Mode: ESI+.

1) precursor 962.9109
strong (30-100%)	81.071 [C6H9+]; 83.086 [C6H11+]; 85.102 [C6H13+]; 95.086 [C7H11+]; 97.102 [C7H13+]; 109.102 [C8H13+]; 577.519; 661.527; 662.540; 663.628; 689.644
medium (10-30%)	111.117 [C8H15+]; 121.102 [C9H13+]; 123.117 [C9H15+]; 135.117 [C10H15+]; 323.257; 579.540; 661.623
ID: Lipid: TG 58:1 (C61H116O6, [M+NH4]+). It comes off at 36.2 min.

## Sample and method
Organism or sample type: Homo sapiens
MS platform: Exactive (Thermo Scientific)
Preparation in this study: Lipids extracted from cells, resuspended in chloroform/methanol 2:1; Ultimate 3000 UHPLC, Accucore C18 reverse phase column, Q Exactive Orbitrap, positive ESI, m/z 250-1800.
This injection: treatment: untreated control; extract: chloroform/methanol; strain: HepG2; material: hepatoma cells
Study: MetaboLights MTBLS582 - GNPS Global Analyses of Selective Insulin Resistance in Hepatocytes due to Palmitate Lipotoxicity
Tags: Homo sapiens
Repository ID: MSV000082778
